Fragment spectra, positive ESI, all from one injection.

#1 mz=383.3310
67.055; 14 = C5H7+
69.071; 15 = C5H9+
71.050; 10 = C4H7O+
81.070; 31 = C6H9+
83.086; 11 = C6H11+
93.070; 16 = C7H9+
95.086; 37 = C7H11+
105.070; 18 = C8H9+
107.086; 20 = C8H11+
109.102; 39 = C8H13+
119.086; 14 = C9H11+
121.102; 28 = C9H13+
123.117; 12 = C9H15+
127.112; 36 = C8H15O+
133.101; 24 = C10H13+
135.117; 39 = C10H15+
137.132; 8 = C10H17+
145.101; 19 = C11H13+
147.117; 24 = C11H15+
149.133; 23 = C11H17+
159.117; 16 = C12H15+
161.133; 21 = C12H17+
163.148; 12 = C12H19+
173.132; 8 = C13H17+
175.148; 15 = C13H19+
187.149; 17 = C14H19+
189.165; 24 = C14H21+
201.164; 30 = C15H21+
203.180; 19 = C15H23+
215.180; 31 = C16H23+
229.196; 9 = C17H25+
241.195; 11 = C18H25+
255.211; 20 = C19H27+
257.226; 8 = C19H29+
365.321; 34 = C27H41+
383.331; 100 = C27H43O+ (precursor)
ID: Ion formula C27H43O+; adduct and structure open. (p = 1.00). Elutes at 4.8 min.

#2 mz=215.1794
67.055; 2 = C5H7+
69.070; 1 = C5H9+
79.055; 2 = C6H7+
81.071; 5 = C6H9+
83.086; 2 = C6H11+
91.055; 2 = C7H7+
93.070; 4 = C7H9+
95.086; 8 = C7H11+
105.070; 9 = C8H9+
107.086; 8 = C8H11+
109.101; 4 = C8H13+
117.070; 1 = C9H9+
119.086; 18 = C9H11+
121.101; 9 = C9H13+
123.117; 1 = C9H15+
131.086; 4 = C10H11+
133.101; 13 = C10H13+
135.117; 3 = C10H15+
145.101; 10 = C11H13+
147.117; 3 = C11H15+
159.081; 1
159.117; 14 = C12H15+
171.116; 1
173.096; 1
173.133; 7 = C13H17+
187.148; 4 = C14H19+
197.133; 1
215.180; 100 = C16H23+ (precursor)
ID: Ion formula C16H23+; adduct and structure open. (p = 1.00). Elutes at 4.9 min.

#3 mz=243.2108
55.055; 1 = C4H7+
67.055; 2 = C5H7+
69.071; 1 = C5H9+
79.055; 2 = C6H7+
81.071; 15 = C6H9+
83.086; 1 = C6H11+
91.055; 2 = C7H7+
93.070; 6 = C7H9+
95.086; 13 = C7H11+
97.101; 1 = C7H13+
105.070; 6 = C8H9+
107.086; 9 = C8H11+
109.102; 7 = C8H13+
117.070; 1 = C9H9+
119.086; 5 = C9H11+
121.101; 9 = C9H13+
123.117; 1 = C9H15+
131.086; 3 = C10H11+
133.101; 8 = C10H13+
135.117; 12 = C10H15+
145.102; 3 = C11H13+
147.117; 13 = C11H15+
149.133; 12 = C11H17+
159.117; 5 = C12H15+
161.133; 8 = C12H17+
163.148; 1 = C12H19+
173.133; 6 = C13H17+
175.148; 1 = C13H19+
183.117; 1
187.148; 13 = C14H19+
199.148; 1 = C15H19+
201.164; 5 = C15H21+
210.140; 1
215.180; 3 = C16H23+
225.164; 4
243.211; 100 = C18H27+ (precursor)
ID: Ion formula C18H27+; adduct and structure open. (p = 1.00). Elutes at 4.9 min.

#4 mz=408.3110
95.086; 3
107.086; 4
119.086; 2
121.102; 3
133.101; 3
135.117; 2
145.101; 2
147.117; 3
159.117; 4
161.133; 3
199.148; 3
211.148; 3
213.164; 8 = C16H21+
227.180; 4
229.159; 2
241.159; 3
247.168; 2
267.212; 2
285.221; 4
319.242; 9 = C24H31+
337.253; 44 = C24H33O+
355.263; 100 = C24H35O2+
373.274; 34 = C24H37O3+
408.310; 6 = C24H42NO4+ (precursor)
ID: Ion formula C24H42NO4+; adduct and structure open. Class: Steroids and steroid derivatives. (p = 1.00). Elutes at 4.9 min.

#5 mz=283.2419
57.071; 2 = C4H9+
67.055; 4 = C5H7+
69.070; 2 = C5H9+
79.055; 2 = C6H7+
81.070; 5 = C6H9+
83.086; 3 = C6H11+
91.055; 2 = C7H7+
93.070; 4 = C7H9+
95.086; 7 = C7H11+
97.102; 2 = C7H13+
107.086; 3 = C8H11+
109.101; 3 = C8H13+
117.070; 4 = C9H9+
119.086; 3 = C9H11+
121.102; 5 = C9H13+
129.070; 4 = C10H9+
131.086; 11 = C10H11+
133.101; 5 = C10H13+
135.117; 4 = C10H15+
143.086; 7 = C11H11+
145.101; 12 = C11H13+
147.117; 3 = C11H15+
157.101; 7 = C12H13+
159.117; 8 = C12H15+
161.133; 3 = C12H17+
171.117; 18 = C13H15+
173.132; 5 = C13H17+
175.148; 3 = C13H19+
185.133; 15 = C14H17+
187.148; 7 = C14H19+
199.148; 10 = C15H19+
201.164; 8 = C15H21+
213.164; 9 = C16H21+
227.180; 6 = C17H23+
241.195; 3 = C18H25+
283.242; 100 = C21H31+ (precursor)
ID: Ion formula C21H31+; adduct and structure open. (p = 0.99). Elutes at 4.9 min.

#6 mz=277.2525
55.055; 14 = C4H7+
57.071; 10 = C4H9+
67.055; 61 = C5H7+
69.071; 19 = C5H9+
71.086; 16 = C5H11+
79.055; 30 = C6H7+
81.034; 37 = C5H5O+
81.071; 100 = C6H9+
83.086; 21 = C6H11+
91.055; 21 = C7H7+
93.070; 48 = C7H9+
95.086; 90 = C7H11+
97.065; 9 = C6H9O+
97.102; 10 = C7H13+
105.070; 21 = C8H9+
107.086; 42 = C8H11+
109.065; 10 = C7H9O+
109.102; 38 = C8H13+
111.044; 10
119.086; 24 = C9H11+
121.101; 52 = C9H13+
123.117; 27 = C9H15+
133.101; 28 = C10H13+
135.117; 47 = C10H15+
137.060; 93
137.096; 9 = C9H13O+
137.133; 13 = C10H17+
147.117; 29 = C11H15+
149.133; 23 = C11H17+
161.132; 19 = C12H17+
163.149; 13 = C12H19+
175.148; 11 = C13H19+
185.133; 13
231.174; 10
259.242; 19 = C19H31+
277.253; 68 = C19H33O+ (precursor)
ID: Ion formula C19H33O+; adduct and structure open. (p = 1.00). Elutes at 4.9 min.
Candidates for C19H32O [M+H]+, with the chance of each: 5alpha-Androstan-3beta-ol, CC12CCCC1C1CCC3CC(O)CCC3(C)C1CC2 (0.11); not listed (0.89)

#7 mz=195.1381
55.055; 14 = C4H7+
67.055; 29 = C5H7+
71.050; 11 = C4H7O+
79.055; 23 = C6H7+
81.034; 78 = C5H5O+
81.071; 87 = C6H9+
83.050; 21 = C5H7O+
91.055; 22 = C7H7+
93.070; 55 = C7H9+
95.050; 32 = C6H7O+
95.086; 30 = C7H11+
97.066; 12 = C6H9O+
101.060; 7 = C5H9O2+
105.070; 13 = C8H9+
107.050; 9 = C7H7O+
107.086; 32 = C8H11+
109.065; 8 = C7H9O+
109.102; 9 = C8H13+
113.060; 7 = C6H9O2+
113.964; 12
117.070; 17 = C9H9+
119.086; 8 = C9H11+
121.065; 48 = C8H9O+
121.101; 13 = C9H13+
131.086; 20 = C10H11+
131.974; 7
133.101; 28 = C10H13+
135.081; 14 = C9H11O+
135.117; 100 = C10H15+
136.048; 13
149.097; 8 = C10H13O+
149.133; 20 = C11H17+
159.117; 23 = C12H15+
167.070; 23
177.128; 38 = C12H17O+
195.138; 76 = C12H19O2+ (precursor)
ID: Ion formula C12H19O2+; adduct and structure open. (p = 1.00). Elutes at 4.9 min.

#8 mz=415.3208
81.070; 6 = C6H9+
83.086; 4
93.070; 6 = C7H9+
95.086; 10 = C7H11+
97.102; 5 = C7H13+
105.070; 6 = C8H9+
107.086; 8 = C8H11+
109.101; 7 = C8H13+
119.086; 38 = C9H11+
121.101; 6 = C9H13+
131.086; 3
133.101; 4 = C10H13+
135.117; 5 = C10H15+
145.101; 13 = C11H13+
147.117; 6 = C11H15+
149.132; 4
157.101; 5 = C12H13+
159.118; 11 = C12H15+
161.132; 5 = C12H17+
171.117; 3
173.132; 6 = C13H17+
185.133; 3
187.148; 4
199.148; 7 = C15H19+
201.164; 6 = C15H21+
213.163; 8 = C16H21+
215.180; 5 = C16H23+
227.179; 10 = C17H23+
241.194; 9
255.210; 7
287.201; 4
289.215; 4
303.230; 5
379.300; 3
397.258; 4
397.311; 100 = C27H41O2+
ID: Ion formula C27H43O3+; adduct and structure open. Class: Steroids and steroid derivatives. (p = 1.00). Elutes at 4.9 min.

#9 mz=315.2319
67.055; 35 = C5H7+
69.071; 28 = C5H9+
71.086; 26 = C5H11+
79.055; 28 = C6H7+
81.034; 81 = C5H5O+
81.071; 34 = C6H9+
91.055; 20 = C7H7+
93.070; 36 = C7H9+
95.050; 28 = C6H7O+
95.086; 32 = C7H11+
99.081; 27 = C6H11O+
105.070; 21 = C8H9+
107.050; 28 = C7H7O+
107.086; 24 = C8H11+
109.102; 17 = C8H13+
111.044; 11 = C6H7O2+
117.070; 14 = C9H9+
119.086; 15 = C9H11+
121.065; 20 = C8H9O+
121.101; 19 = C9H13+
131.086; 49 = C10H11+
133.065; 10 = C9H9O+
133.101; 26 = C10H13+
135.117; 17 = C10H15+
145.101; 18 = C11H13+
147.081; 71 = C10H11O+
147.117; 14 = C11H15+
149.096; 18 = C10H13O+
151.112; 30 = C10H15O+
161.133; 11 = C12H17+
171.117; 12 = C13H15+
173.133; 11 = C13H17+
185.133; 13 = C14H17+
201.128; 11 = C14H17O+
297.221; 16 = C21H29O+
315.232; 100 = C21H31O2+ (precursor)
ID: Ion formula C21H31O2+; adduct and structure open. (p = 0.98). Elutes at 4.9 min.

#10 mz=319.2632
55.055; 14 = C4H7+
67.055; 89 = C5H7+
69.071; 18 = C5H9+
71.086; 16 = C5H11+
79.055; 35 = C6H7+
81.034; 25 = C5H5O+
81.071; 100 = C6H9+
83.086; 15 = C6H11+
87.045; 25 = C4H7O2+
91.055; 26 = C7H7+
93.070; 54 = C7H9+
95.050; 24 = C6H7O+
95.086; 79 = C7H11+
105.070; 23 = C8H9+
107.086; 36 = C8H11+
109.102; 39 = C8H13+
113.060; 97 = C6H9O2+
119.086; 28 = C9H11+
121.101; 45 = C9H13+
123.117; 27 = C9H15+
131.086; 20 = C10H11+
133.101; 28 = C10H13+
135.117; 28 = C10H15+
137.133; 14 = C10H17+
145.101; 24 = C11H13+
147.117; 26 = C11H15+
149.133; 27 = C11H17+
159.117; 19 = C12H15+
161.133; 15 = C12H17+
163.148; 19 = C12H19+
175.148; 18 = C13H19+
187.148; 11 = C14H19+
245.227; 31 = C18H29+
283.241; 15
301.253; 21 = C21H33O+
319.263; 55 = C21H35O2+ (precursor)
ID: Ion formula C21H35O2+; adduct and structure open. (p = 1.00). Elutes at 5.0 min.

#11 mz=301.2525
67.055; 63 = C5H7+
69.071; 9 = C5H9+
79.055; 9 = C6H7+
81.034; 38 = C5H5O+
81.071; 83 = C6H9+
91.055; 11 = C7H7+
93.070; 14 = C7H9+
95.049; 9 = C6H7O+
95.086; 81 = C7H11+
105.071; 13 = C8H9+
107.086; 12 = C8H11+
109.102; 39 = C8H13+
119.086; 16 = C9H11+
121.065; 12 = C8H9O+
121.101; 17 = C9H13+
123.117; 26 = C9H15+
131.086; 17 = C10H11+
133.101; 21 = C10H13+
135.117; 12 = C10H15+
137.132; 15 = C10H17+
145.101; 12 = C11H13+
147.117; 16 = C11H15+
149.096; 8 = C10H13O+
157.101; 7 = C12H13+
159.117; 12 = C12H15+
161.132; 10 = C12H17+
171.117; 11 = C13H15+
173.132; 11 = C13H17+
175.148; 11 = C13H19+
185.132; 8 = C14H17+
187.148; 10 = C14H19+
199.149; 8 = C15H19+
201.164; 7 = C15H21+
213.163; 8 = C16H21+
283.242; 22
301.252; 100 = C21H33O+ (precursor)
ID: Ion formula C21H33O+; adduct and structure open. (p = 0.99) Co-elutes with scan 10, which gives this ion as a fragment: possibly formed in the source. Elutes at 5.0 min.

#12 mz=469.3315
81.071; 14 = C6H9+
93.071; 8 = C7H9+
95.086; 77 = C7H11+
105.071; 15 = C8H9+
107.087; 24 = C8H11+
109.102; 32 = C8H13+
119.086; 21 = C9H11+
121.101; 45 = C9H13+
123.117; 11 = C9H15+
133.102; 18 = C10H13+
135.117; 20 = C10H15+
145.101; 11 = C11H13+
147.117; 17 = C11H15+
149.133; 17 = C11H17+
159.118; 22 = C12H15+
161.133; 22 = C12H17+
163.148; 58 = C12H19+
173.133; 48 = C13H17+
175.148; 17 = C13H19+
177.164; 10 = C13H21+
187.148; 73 = C14H19+
189.164; 16 = C14H21+
190.071; 9
191.179; 100 = C14H23+
203.180; 25 = C15H23+
205.195; 13 = C15H25+
215.180; 22 = C16H23+
217.196; 9 = C16H25+
219.138; 87 = C14H19O2+
233.154; 89 = C15H21O2+
259.171; 18 = C17H23O2+
261.185; 36 = C17H25O2+
309.089; 10
309.123; 11
423.325; 21
469.334; 31 = C30H45O4+ (precursor)
ID: Ion formula C30H45O4+; adduct and structure open. Class: Prenol lipids. (p = 1.00). Elutes at 5.0 min.

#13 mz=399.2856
69.071; 4
81.070; 7 = C6H9+
83.086; 3
93.071; 3
95.086; 5 = C7H11+
97.102; 3
107.086; 4
109.102; 3
116.035; 18 = C4H6NO3+
121.101; 2
125.096; 3
133.102; 3
135.117; 3
145.061; 100 = C5H9N2O3+
145.102; 3
147.117; 5 = C11H15+
149.133; 3
159.117; 3
161.132; 4
163.149; 2
187.070; 2
336.123; 6
363.263; 2
381.274; 10
381.315; 3
399.281; 13
ID: Ion formula C21H39N2O5+; adduct and structure open. Class: Carboxylic acids and derivatives. (p = 0.92). Elutes at 5.1 min.

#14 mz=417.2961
57.071; 5 = C4H9+
60.045; 9 = C2H6NO+
67.055; 6 = C5H7+
69.071; 10 = C5H9+
81.071; 13 = C6H9+
83.086; 7 = C6H11+
95.086; 15 = C7H11+
97.102; 8 = C7H13+
106.050; 40 = C3H8NO3+
107.086; 7 = C8H11+
109.101; 11 = C8H13+
116.035; 14 = C4H6NO3+
121.102; 10 = C9H13+
123.117; 5 = C9H15+
135.117; 8 = C10H15+
145.061; 100 = C5H9N2O3+
145.101; 4 = C11H13+
147.117; 5 = C11H15+
149.096; 5 = C10H13O+
149.133; 8 = C11H17+
161.133; 4 = C12H17+
163.071; 7 = C5H11N2O4+
175.112; 14 = C12H15O+
187.072; 5 = C7H11N2O4+
219.211; 5 = C16H27+
237.222; 20 = C16H29O+
266.247; 7
284.257; 5
309.118; 4
312.253; 21 = C18H34NO3+
315.229; 5 = C16H31N2O4+
363.306; 5
381.274; 14
381.316; 8
399.284; 22
399.326; 34
ID: Ion C21H41N2O6+, likely [M+H]+ of C21H40N2O6; structure open. Class: Carboxylic acids and derivatives. (p = 0.95). Elutes at 5.1 min.
Candidates for C21H40N2O6 [M+H]+, with the chance of each: CCCCCCCCCCCCCC(O)CC(=O)NCC(=O)NC(CO)C(=O)O (in silico) (0.15); CC(C)CCCCCCCCCCC(O)CC(=O)NCC(=O)NC(CO)C(=O)O (in silico) (0.06); not listed (0.79)

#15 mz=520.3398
60.082; 7 = C3H10N+
71.906; 3
86.097; 20 = C5H12N+
104.107; 81 = C5H14NO+
107.087; 3
125.000; 8 = C2H6O4P+
126.997; 3
147.162; 3
161.895; 3
184.074; 100 = C5H15NO4P+
502.328; 5
520.335; 14 = C26H51NO7P+ (precursor)
ID: lysophosphatidylcholine; LPC 18:2; C26H50NO7P; [M+H]+. Elutes at 5.1 min.

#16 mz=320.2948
55.055; 13 = C4H7+
58.066; 100 = C3H8N+
60.045; 15 = C2H6NO+
67.055; 37 = C5H7+
69.071; 25 = C5H9+
79.055; 12 = C6H7+
81.034; 27 = C5H5O+
81.071; 52 = C6H9+
83.086; 19 = C6H11+
91.055; 9 = C7H7+
93.071; 18 = C7H9+
95.050; 14 = C6H7O+
95.086; 37 = C7H11+
97.065; 6 = C6H9O+
97.102; 10 = C7H13+
107.086; 15 = C8H11+
109.102; 24 = C8H13+
113.060; 8
114.063; 5
119.086; 8 = C9H11+
121.102; 14 = C9H13+
123.117; 10 = C9H15+
133.102; 7 = C10H13+
135.117; 6 = C10H15+
137.133; 5 = C10H17+
161.133; 6 = C12H17+
173.133; 5 = C13H17+
175.149; 7 = C13H19+
254.853; 5
284.243; 7
292.097; 12
303.269; 10 = C21H35O+
309.090; 7
309.122; 6
318.079; 7
320.296; 37 = C21H38NO+ (precursor)
ID: Ion formula C21H38NO+; adduct and structure open. (p = 0.98). Elutes at 5.1 min.

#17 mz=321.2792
55.055; 13 = C4H7+
67.055; 57 = C5H7+
69.071; 45 = C5H9+
71.050; 11 = C4H7O+
71.086; 21 = C5H11+
79.055; 31 = C6H7+
81.034; 16 = C5H5O+
81.071; 94 = C6H9+
83.086; 19 = C6H11+
87.045; 19 = C4H7O2+
91.055; 19 = C7H7+
93.071; 51 = C7H9+
95.050; 11 = C6H7O+
95.086; 100 = C7H11+
97.065; 14 = C6H9O+
97.102; 15 = C7H13+
99.081; 11 = C6H11O+
105.070; 15 = C8H9+
107.086; 30 = C8H11+
109.102; 49 = C8H13+
111.081; 18 = C7H11O+
113.060; 23 = C6H9O2+
119.086; 23 = C9H11+
121.101; 54 = C9H13+
123.117; 25 = C9H15+
131.085; 15 = C10H11+
133.102; 25 = C10H13+
135.117; 39 = C10H15+
145.101; 11 = C11H13+
147.117; 17 = C11H15+
149.133; 24 = C11H17+
159.118; 10 = C12H15+
161.133; 15 = C12H17+
173.132; 13 = C13H17+
303.268; 23
321.280; 53 = C21H37O2+ (precursor)
ID: Ion formula C21H37O2+; adduct and structure open. (p = 1.00). Elutes at 5.1 min.

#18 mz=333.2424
67.055; 9 = C5H7+
69.071; 9 = C5H9+
71.086; 95 = C5H11+
71.903; 5
79.055; 10 = C6H7+
81.034; 24 = C5H5O+
81.070; 30 = C6H9+
83.086; 9 = C6H11+
85.065; 6 = C5H9O+
91.055; 11 = C7H7+
93.070; 20 = C7H9+
95.050; 12 = C6H7O+
95.086; 9 = C7H11+
97.101; 6 = C7H13+
99.081; 100 = C6H11O+
105.070; 7 = C8H9+
107.050; 7 = C7H7O+
107.086; 11 = C8H11+
109.066; 7 = C7H9O+
109.102; 16 = C8H13+
119.086; 10 = C9H11+
121.102; 14 = C9H13+
123.081; 7 = C8H11O+
123.117; 23 = C9H15+
131.086; 7 = C10H11+
133.101; 14 = C10H13+
135.117; 6 = C10H15+
147.117; 10 = C11H15+
149.133; 7 = C11H17+
217.195; 9 = C16H25+
219.138; 22 = C14H19O2+
312.286; 5
315.232; 23 = C21H31O2+
333.242; 47 = C21H33O3+ (precursor)
ID: Ion formula C21H33O3+; adduct and structure open. (p = 0.98). Elutes at 5.2 min.

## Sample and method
Organism or sample type: Homo sapiens
Instrument: Q Exactive
Study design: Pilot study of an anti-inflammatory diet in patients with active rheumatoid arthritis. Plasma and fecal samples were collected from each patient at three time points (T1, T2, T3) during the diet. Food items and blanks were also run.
Sample metadata: method: C18 reverse phase, ESI positive, Q Exactive; time: visit T3; clinical group: rheumatoid arthritis; treatment: anti-inflammatory diet; extract: methanol-water (1:1); material: feces
Data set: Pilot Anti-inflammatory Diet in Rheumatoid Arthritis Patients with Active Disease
